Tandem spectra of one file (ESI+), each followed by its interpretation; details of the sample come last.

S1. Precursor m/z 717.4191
229.156 = 999 = C11H21N2O3+
342.203 = 660 = C16H28N3O5+
199.182 = 260 = C11H23N2O+
227.176 = 223 = C12H23N2O2+
343.206 = 178
86.096 = 173 = C5H12N+
461.275 = 154
230.160 = 128
489.275 = 108 = C25H37N4O6+
376.226 = 76
235.109 = 58 = C12H15N2O3+
120.080 = 53 = C8H10N+
377.228 = 53
717.420 = 49 = precursor
Result: C36H57N6O9+; most likely C36H56N6O9 as [M+H]+. No structure assigned. Likely class: Polypeptides. Estimated probability 0.95. Elutes at 4.5 min.

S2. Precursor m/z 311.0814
156.078 = 999 = C6H10N3O2+
108.045 = 350 = C6H6NO+
156.012 = 295 = C6H6NO2S+
92.049 = 168 = C6H6N+
311.082 = 145 = precursor
245.104 = 110 = C12H13N4O2+ loss of H2O2S
218.024 = 86 = C6H8N3O4S+ loss of C6H7N
154.062 = 79 = C6H8N3O2+
155.071 = 69 = C8H11O3+
157.080 = 63
173.059 = 53
Result: [M+H]+, C12H14N4O4S, COc1cc(NS(=O)(=O)c2ccc(N)cc2)nc(OC)n1, Sulfadimethoxine [level 2] Could also be Sulfadoxine (COc1ncnc(NS(=O)(=O)c2ccc(N)cc2)c1OC). Class: Benzenoids > Benzene and substituted derivatives. Elutes at 4.2 min.

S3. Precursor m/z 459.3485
233.155 = 999 = C15H21O2+
201.164 = 909 = C15H21+
187.150 = 821 = C14H19+
177.164 = 811 = C13H21+
247.170 = 793 = C16H23O2+
173.135 = 554 = C13H17+
189.165 = 498 = C14H21+
145.103 = 427 = C11H13+
203.181 = 379 = C15H23+
147.118 = 377 = C11H15+
121.103 = 354 = C9H13+
175.151 = 352
161.133 = 350 = C12H17+
149.134 = 330 = C11H17+
Result: C29H47O4+; most likely C29H46O4 as [M+H]+. No structure assigned. Likely class: Prenol lipids. Estimated probability 0.99. Elutes at 6.9 min.

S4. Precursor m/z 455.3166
413.267 = 999 = C26H37O4+ loss of C3H6
123.082 = 345 = C8H11O+
187.149 = 312 = C14H19+
414.268 = 305
189.165 = 241 = C14H21+
145.103 = 234 = C11H13+
201.165 = 208 = C15H21+
175.150 = 199 = C13H19+
161.134 = 195 = C12H17+
133.101 = 188 = C10H13+
107.085 = 167 = C8H11+
119.085 = 151 = C9H11+
159.118 = 149 = C12H15+
173.134 = 148 = C13H17+
Result: Best ion formula, uncertain: C29H43O4+. Estimated probability 0.54. Elutes at 5.9 min.

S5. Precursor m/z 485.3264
173.133 = 999 = C13H17+
201.164 = 661 = C15H21+
161.133 = 510 = C12H17+
159.118 = 466 = C12H15+
145.101 = 346 = C11H13+
175.150 = 342 = C13H19+
187.150 = 342 = C14H19+
147.118 = 335 = C11H15+
107.087 = 314 = C8H11+
111.081 = 314 = C7H11O+
215.181 = 281 = C16H23+
121.101 = 280 = C9H13+
219.140 = 280 = C14H19O2+
133.101 = 275 = C10H13+
Result: C30H45O5+; most likely C30H44O5 as [M+H]+. No structure assigned. Likely class: Prenol lipids. Estimated probability 0.81. Elutes at 5.2 min.

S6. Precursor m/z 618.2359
502.259 = 999
540.006 = 942
520.269 = 925
484.250 = 899
148.005 = 814
395.257 = 585
485.253 = 313
521.273 = 310
477.985 = 290
536.269 = 289 = C26H43NNaO7S+ loss of H2O3S
503.262 = 271
558.017 = 271
522.255 = 197
396.257 = 193
Result: C26H45NNaO10S2+; most likely C26H45NO10S2 as [M+Na]+. No structure assigned. Likely class: Steroids and steroid derivatives. Estimated probability 0.97. Elutes at 4.5 min.
Possible structures for C26H45NO10S2 [M+Na]+ (probability): 3-Sulfocholyltaurine, CC(CCC(=O)NCCS(=O)(=O)O)C1CCC2C3C(O)CC4CC(OS(=O)(=O)O)CCC4(C)C3CC(O)C12C (0.08) | CC(CCC(=O)NCCS(=O)(=O)O)C1CCC2C3C(OS(=O)(=O)O)CC4CC(O)CCC4(C)C3CC(O)C12C (0.03) | none of these (0.89)

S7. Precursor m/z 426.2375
120.082 = 999 = C8H10N+
86.097 = 229 = C5H12N+
121.084 = 119
233.166 = 114 = C14H21N2O+
267.149 = 103 = C17H19N2O+
279.173 = 103 = C15H23N2O3+
130.087 = 100 = C6H12NO2+
136.077 = 98 = C8H10NO+
124.078 = 75
424.286 = 61
103.056 = 58 = C8H7+
369.230 = 53
311.138 = 52 = C18H19N2O3+
120.058 = 49
Result: C24H32N3O4+; most likely C24H31N3O4 as [M+H]+. No structure assigned. Likely class: Polypeptides. Estimated probability 0.95. Elutes at 4.2 min.
Possible structures for C24H31N3O4 [M+H]+ (probability): Phe-Leu-Phe, CC(C)CC(NC(=O)C(N)Cc1ccccc1)C(=O)NC(Cc1ccccc1)C(=O)O (0.25) | Leu-Phe-Phe, CC(C)CC(N)C(=O)NC(Cc1ccccc1)C(=O)NC(Cc1ccccc1)C(=O)O (0.17) | Phe-Ile-Phe, CCC(C)C(NC(=O)C(N)Cc1ccccc1)C(=O)NC(Cc1ccccc1)C(=O)O (0.06) | Phe-Phe-Leu, CC(C)CC(NC(=O)C(Cc1ccccc1)NC(=O)C(N)Cc1ccccc1)C(=O)O (0.05) | none of these (0.47)

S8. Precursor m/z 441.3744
203.182 = 999 = C15H23+
163.150 = 975 = C12H19+
175.150 = 885 = C13H19+
149.134 = 862 = C11H17+
161.134 = 851 = C12H17+
229.198 = 752 = C17H25+
95.087 = 751 = C7H11+
215.181 = 745 = C16H23+
135.118 = 729 = C10H15+
133.103 = 706 = C10H13+
177.165 = 687 = C13H21+
423.366 = 668 = C30H47O+ loss of H2O
109.103 = 628 = C8H13+
201.165 = 595 = C15H21+
Result: [M+H]+ of Soyaspongenol C (C30H48O2); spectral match. CC1(C)C=CC2(C)CCC3(C)C(=CCC4C5(C)CCC(O)C(C)(CO)C5CCC43C)C2C1. Class: Prenol lipids. Elutes at 7.5 min.

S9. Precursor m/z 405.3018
309.259 = 999 = C23H33+ loss of C2H8O4
355.263 = 542 = C24H35O2+ loss of CH6O2
145.103 = 508 = C11H13+
369.281 = 301 = C25H37O2+ loss of 2 H2O
310.262 = 294
337.253 = 290 = C24H33O+ loss of CH8O3
215.181 = 263 = C16H23+
149.134 = 229 = C11H17+
147.117 = 184 = C11H15+
199.151 = 178
107.085 = 166 = C8H11+
159.118 = 159 = C12H15+
213.167 = 148
201.166 = 127 = C15H21+
Result: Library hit: methyl (3alpha)-3-hydroxy-12-oxocholan-24-oate; C25H40O4; [M+H]+; COC(=O)CCC(C)C1CCC2C3CCC4CC(O)CCC4(C)C3CC(=O)C12C. Class: Lipids and lipid-like molecules > Steroids and steroid derivatives. Elutes at 6.9 min.

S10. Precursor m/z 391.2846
355.264 = 999 = C24H35O2+ loss of 2 H2O
159.118 = 581 = C12H15+
161.133 = 395 = C12H17+
147.118 = 361 = C11H15+
135.117 = 356 = C10H15+
337.254 = 275 = C24H33O+ loss of 3 H2O
133.102 = 264 = C10H13+
356.268 = 250
173.133 = 250 = C13H17+
199.149 = 211 = C15H19+
145.102 = 210 = C11H13+
213.165 = 165 = C16H21+
105.071 = 160 = C8H9+
149.133 = 153 = C11H17+
Result: C24H39O4+; most likely C24H38O4 as [M+H]+. No structure assigned. Likely class: Steroids and steroid derivatives. Estimated probability 0.81. Elutes at 5.1 min.
Possible structures (probability): CC(CCC(=O)O)C1CCC2C3CC(=O)C4CC(O)CCC4(C)C3CCC12C as [M+H]+ (0.16) | 3beta,7beta-Dihydroxychol-5-en-24-oic Acid, CC(CCC(=O)O)C1CCC2C3C(O)C=C4CC(O)CCC4(C)C3CCC12C as [M+H]+ (0.06) | Muricholic acid, CC(CCC(=O)O)C1CCC2C3C(O)C(O)C4CC(O)CCC4(C)C3CCC12C as [M+H-H2O]+ (0.04) | 12alpha-hydroxy-3-oxo-5beta-cholan-24-oate, CC(CCC(=O)O)C1CCC2C3CCC4CC(=O)CCC4(C)C3CC(O)C12C as [M+H]+ (0.04) | none of these (0.70)

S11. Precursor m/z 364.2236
120.081 = 999 = C8H10N+
171.150 = 735 = C9H19N2O+
72.081 = 520 = C4H10N+
86.097 = 379 = C5H12N+
123.045 = 319 = C7H7O2+
364.226 = 292 = precursor
166.086 = 286 = C9H12NO2+
110.070 = 195
201.124 = 179 = C9H17N2O3+
156.078 = 151 = C6H10N3O2+
136.077 = 137 = C8H10NO+
265.155 = 105 = C14H21N2O3+ loss of C5H9NO
207.115 = 98 = C11H15N2O2+
313.154 = 96
Result: C19H30N3O4+; most likely C19H29N3O4 as [M+H]+. No structure assigned. Likely class: Polypeptides. Estimated probability 0.97. Elutes at 3.5 min.
Possible structures for C19H29N3O4 [M+H]+ (probability): Val-Val-Phe, CC(C)C(N)C(=O)NC(C(=O)NC(Cc1ccccc1)C(=O)O)C(C)C (0.29) | none of these (0.71)

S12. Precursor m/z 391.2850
309.258 = 999 = C23H33+ loss of CH6O4
145.102 = 905 = C11H13+
147.118 = 763 = C11H15+
355.266 = 636 = C24H35O2+ loss of 2 H2O
325.254 = 615
213.166 = 372 = C16H21+
337.253 = 359 = C24H33O+ loss of 3 H2O
161.134 = 357 = C12H17+
199.148 = 354 = C15H19+
215.181 = 302 = C16H23+
107.085 = 287 = C8H11+
353.246 = 260
310.261 = 254
109.101 = 253 = C8H13+
Result: C24H38O4, [M+H]+: 12-Ketolithocholic acid or an isomer (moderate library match). CC(CCC(=O)O)C1CCC2C3CCC4CC(O)CCC4(C)C3CC(=O)C12C. (Lipids and lipid-like molecules / Steroids and steroid derivatives). Elutes at 6.0 min.

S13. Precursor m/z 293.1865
120.081 = 999 = C8H10N+
267.105 = 193
103.054 = 125 = C8H7+
121.088 = 116
225.096 = 85
107.051 = 83
221.098 = 80
130.064 = 76
249.093 = 73
81.071 = 69 = C6H9+
91.055 = 68 = C7H7+
136.075 = 67 = C8H10NO+
268.107 = 60
110.072 = 57
Result: C16H25N2O3+; most likely C16H24N2O3 as [M+H]+. No structure assigned. Likely class: Carboxylic acids and derivatives. Estimated probability 0.95. Elutes at 4.0 min.
Possible structures for C16H24N2O3 [M+H]+ (probability): COC(=O)C(CC(C)C)NC(=O)C(N)Cc1ccccc1 (0.11) | COC(=O)C(Cc1ccccc1)NC(=O)C(N)CC(C)C (0.05) | none of these (0.84)

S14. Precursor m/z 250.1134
182.050 = 999 = C6H8N5S+ loss of C5H8
134.046 = 402 = C5H4N5+
165.025 = 179 = C6H5N4S+ loss of C5H11N
183.051 = 110
204.141 = 91
167.026 = 56
135.052 = 56
194.050 = 51 = C7H8N5S+ loss of C4H8
189.117 = 50
81.070 = 46 = C6H9+
Result: C11H16N5S+; most likely C11H15N5S as [M+H]+. No structure assigned. Likely class: Imidazopyrimidines. Estimated probability 0.98. Elutes at 4.8 min.
Possible structures for C11H15N5S [M+H]+ (probability): N-(3-methylbut-2-enyl)-2-methylsulfanyl-7H-purin-6-amine, CSc1nc(NCC=C(C)C)c2[nH]cnc2n1 (0.34) | none of these (0.66)

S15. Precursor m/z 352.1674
159.092 = 999 = C10H11N2+ tryptophan immonium
144.082 = 344 = C10H10N+
120.081 = 325 = C8H10N+ phenylalanine immonium
132.081 = 295 = C9H10N+ from *Cc1c[nH]c2ccccc12
146.059 = 166
130.065 = 160 = C9H8N+ indolylmethyl (quinolinium)
86.096 = 144
160.097 = 140
170.060 = 134 = C11H8NO+
110.070 = 110
157.136 = 74
217.140 = 67
145.087 = 58
350.240 = 55
Result: Neutral formula C20H21N3O3 ([M+H]+); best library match Trp-Phe, SMILES C(N)(Cc1c[nH]c2ccccc12)C(=O)NC(Cc1ccccc1)C(=O)O. (Organic acids and derivatives > Carboxylic acids and derivatives). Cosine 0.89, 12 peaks. Elutes at 3.8 min.

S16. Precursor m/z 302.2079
143.120 = 999 = C7H15N2O+
86.097 = 710 = C5H12N+
130.087 = 235 = C6H12NO2+
144.123 = 64
132.100 = 49
120.081 = 46 = C8H10N+
267.082 = 43
130.063 = 42
171.114 = 42 = C8H15N2O2+
Result: C14H28N3O4+; most likely C14H27N3O4 as [M+H]+. No structure assigned. Estimated probability 0.95. Elutes at 3.5 min.
Possible structures for C14H27N3O4 [M+H]+ (probability): Gly-Ile-Ile, CCC(C)C(NC(=O)C(NC(=O)CN)C(C)CC)C(=O)O (0.17) | Gly-Leu-Ile, CCC(C)C(NC(=O)C(CC(C)C)NC(=O)CN)C(=O)O (0.05) | Gly-Ile-Leu, CCC(C)C(NC(=O)CN)C(=O)NC(CC(C)C)C(=O)O (0.04) | none of these (0.74)

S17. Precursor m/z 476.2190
136.076 = 999 = C8H10NO+
120.081 = 687 = C8H10N+
185.166 = 309 = C10H21N2O+
213.161 = 281 = C11H21N2O2+
283.146 = 228 = C17H19N2O2+
86.097 = 186 = C5H12N+
201.126 = 119 = C9H17N2O3+
166.088 = 110
137.080 = 103
72.082 = 100 = C4H10N+
329.152 = 92 = C18H21N2O4+
265.155 = 90 = C14H21N2O3+
186.168 = 79
379.171 = 66
Result: C27H30N3O5+; most likely C27H29N3O5 as [M+H]+. No structure assigned. Estimated probability 0.97. Elutes at 4.1 min.
Possible structures for C27H29N3O5 [M+H]+ (probability): Phe-Tyr-Phe, NC(Cc1ccccc1)C(=O)NC(Cc1ccc(O)cc1)C(=O)NC(Cc1ccccc1)C(=O)O (0.47) | Phe-Phe-Tyr, NC(Cc1ccccc1)C(=O)NC(Cc1ccccc1)C(=O)NC(Cc1ccc(O)cc1)C(=O)O (0.10) | Tyr-Phe-Phe, NC(Cc1ccc(O)cc1)C(=O)NC(Cc1ccccc1)C(=O)NC(Cc1ccccc1)C(=O)O (0.09) | none of these (0.34)

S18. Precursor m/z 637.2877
452.219 = 999 = C25H30N3O5+
311.140 = 474 = C18H19N2O3+
453.222 = 310
478.199 = 269
619.276 = 258 = C33H39N4O8+ loss of H2O
337.121 = 240 = C19H17N2O4+
166.088 = 225 = C9H12NO2+
339.136 = 198 = C19H19N2O4+
312.144 = 188
620.280 = 129
313.155 = 126
479.205 = 117
338.124 = 105
164.072 = 104 = C9H10NO2+
Result: C33H41N4O9+; most likely C33H40N4O9 as [M+H]+. No structure assigned. Estimated probability 0.94. Elutes at 3.8 min.
Possible structures for C33H40N4O9 [M+H]+ (probability): CC1=C(CCC(=O)O)C(=Cc2[nH]c(CC3NC(=O)C(C(O)CO)=C3C)c(C)c2CCC(=O)O)N=C1C=C1NC(=O)C(C)=C1CCO (in silico) (0.06) | Cc1c(C=O)[nH]c(Cc2[nH]c3c(c2C)C(=O)C(C(=O)O)C3c2[nH]c(CC3NC(=O)C(CO)C3C)c(C)c2CCC(=O)O)c1CCO (in silico) (0.04) | none of these (0.90)

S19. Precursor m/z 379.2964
361.287 = 999 = C22H37N2O2+ loss of H2O
344.260 = 990 = C22H34NO2+ loss of H2O + NH3
147.081 = 508 = C10H11O+
245.192 = 416 = C17H25O+
163.076 = 390 = C10H11O2+
273.187 = 366
175.077 = 346 = C11H11O2+
151.076 = 342 = C9H11O2+
175.113 = 280 = C12H15O+
345.264 = 260
161.097 = 255 = C11H13O+
157.102 = 216 = C12H13+
255.176 = 210
362.289 = 209
Result: C22H39N2O3+; most likely C22H38N2O3 as [M+H]+. No structure assigned. Estimated probability 0.77. Elutes at 5.1 min.

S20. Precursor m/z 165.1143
107.060 = 999 = C6H7N2+ loss of C2H6N2
124.087 = 825 = C6H10N3+ loss of C2H3N
66.034 = 182 = C4H4N+ loss of C4H9N3
148.088 = 145 = C8H10N3+ loss of NH3
163.098 = 78
108.064 = 63
125.090 = 52
83.062 = 45 = C4H7N2+ loss of C4H6N2
Result: Ion formula C8H13N4+; adduct and structure open. Estimated probability 1.00. Elutes at 12.2 min.

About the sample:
Source: Mus musculus
Acquired on: maXis
Preparation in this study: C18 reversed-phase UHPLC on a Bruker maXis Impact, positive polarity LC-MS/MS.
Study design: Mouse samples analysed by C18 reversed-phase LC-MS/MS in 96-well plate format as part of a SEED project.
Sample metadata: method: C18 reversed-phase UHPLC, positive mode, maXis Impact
Data set: SEED - select analysis files
